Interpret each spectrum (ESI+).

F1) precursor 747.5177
195.001   65; 239.237   62 C16H31O+; 263.238   51; 265.251   42; 313.273   108 C19H37O3+; 337.275   52; 339.286   38; 575.504   999 C37H67O4+ (C3H9O6P lost); 576.507   331; 577.520   480 C37H69O4+ (C3H7O6P lost); 578.521   160; 603.534   295 C39H71O4+ (CH5O6P lost); 604.539   188 C39H72O4+•; 605.543   71
Annotation: Ion formula probably C40H76O10P+. Retention 9.1 min.

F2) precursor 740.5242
184.074   200 C5H15NO4P+; 265.253   110 C18H33O+; 304.262   205 C20H34NO+; 306.278   999 C20H36NO+; 308.294   747 C20H38NO+; 309.298   124; 337.275   224; 475.381   119; 599.503   387 C39H67O4+ (C2H8NO4P lost); 600.505   267; 603.535   699 C39H71O4+ (C2H4NO4P lost); 604.542   190; 737.617   241; 738.617   154
Annotation: Composition C41H75NO8P+; not identified further. Class: Glycerophospholipids. Estimated probability 0.98. Retention 9.2 min.

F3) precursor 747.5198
195.003   177; 239.239   104; 263.238   92; 265.250   93; 313.275   135; 337.269   58; 339.291   69; 575.503   999 C37H67O4+ (C3H9O6P lost); 576.507   434; 577.518   731 C37H69O4+ (C3H7O6P lost); 578.519   207; 603.535   492 C39H71O4+ (CH5O6P lost); 604.541   200; 745.500   59
Annotation: Ion formula probably C40H76O10P+. Retention 9.0 min.

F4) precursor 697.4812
95.085   47 C7H11+; 109.101   53 C8H13+; 123.116   44 C9H15+; 135.116   60 C10H15+; 149.132   55 C11H17+; 245.225   48 C18H29+; 261.220   53 C18H29O+; 263.236   138 C18H31O+; 337.274   145 C21H37O3+; 575.504   114 C37H67O4+ (C2H3O4P lost); 597.486   69 C39H65O4+ (H5O4P lost); 599.504   999 C39H67O4+ (H3PO4 lost); 600.506   552; 601.512   126
Annotation: C39H70O8P+; most likely C39H69O8P as [M+H]+. No structure assigned. Class: Glycerophospholipids. Estimated probability 0.96. Retention 8.8 min.

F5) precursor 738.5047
120.965   339; 164.009   999 C2H8NNaO4P+; 184.074   599; 306.278   490 C20H36NO+; 308.294   247 C20H38NO+; 474.380   307; 575.501   619; 597.485   868; 598.490   359; 599.500   466 C37H68NaO4+ (C2H6NO4P lost); 695.463   445 C37H69NaO8P+ (C2H5N lost); 696.466   235; 736.610   904; 738.507   618 precursor
Annotation: Composition C39H74NNaO8P+; not identified further. Class: Glycerophospholipids. Estimated probability 0.97. Retention 9.3 min.

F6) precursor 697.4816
95.086   75 C7H11+; 109.101   55 C8H13+; 123.117   52 C9H15+; 135.117   69 C10H15+; 155.010   53 C3H8O5P+; 245.225   57 C18H29+; 261.223   60; 263.237   176 C18H31O+; 337.275   151; 575.504   78 C37H67O4+ (C2H3O4P lost); 597.487   80 C39H65O4+ (H5O4P lost); 599.503   999 C39H67O4+ (H3PO4 lost); 600.507   445; 601.512   95
Annotation: C39H70O8P+; most likely C39H69O8P as [M+H]+. No structure assigned. Class: Glycerophospholipids. Estimated probability 0.96. Retention 8.8 min.

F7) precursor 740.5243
184.074   258 C5H15NO4P+; 263.241   45; 306.279   999 C20H36NO+; 307.282   255; 308.291   56; 337.274   495 C21H37O3+; 338.276   110; 551.503   49 C35H67O4+ (C6H8NO4P lost); 599.503   309 C39H67O4+ (C2H8NO4P lost); 600.504   143; 601.516   47 C39H69O4+ (C2H6NO4P lost); 603.537   253; 604.532   58; 737.611   91
Annotation: Composition C41H75NO8P+; not identified further. Class: Glycerophospholipids. Estimated probability 1.00. Retention 8.7 min.

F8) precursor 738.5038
120.967   413; 164.009   999 C2H8NNaO4P+; 184.074   582; 306.280   490; 474.378   373; 575.505   838; 576.508   366; 597.487   785; 598.491   429 C33H70NNaO4P+ (C6H4O4 lost); 599.502   510; 695.461   575 C37H69NaO8P+ (C2H5N lost); 696.468   264; 736.611   924; 738.503   984 precursor
Annotation: Composition C39H74NNaO8P+; not identified further. Class: Glycerophospholipids. Estimated probability 0.98. Retention 9.3 min.

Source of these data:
Source given for the study: food metagenome
Acquired on: maXis
Study design: A survey of commercially available and homemade beverages (beer, wine, spirits, coffee, tea, milk, juices, soda, kombucha) profiled by untargeted LC-MS/MS for a global foodomics reference. Samples are different beverage types without designed replicates or interventions.
Preparation in this study: Standard global foodomics ethanol extraction; C18 reversed-phase UHPLC; Bruker maXis Impact QTOF, positive polarity LC-MS/MS.
Extract: ethanol extraction
Beverage category: soda
Method: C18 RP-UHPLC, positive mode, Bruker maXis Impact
Material: Monster (probably)
Project: GFOP beverage
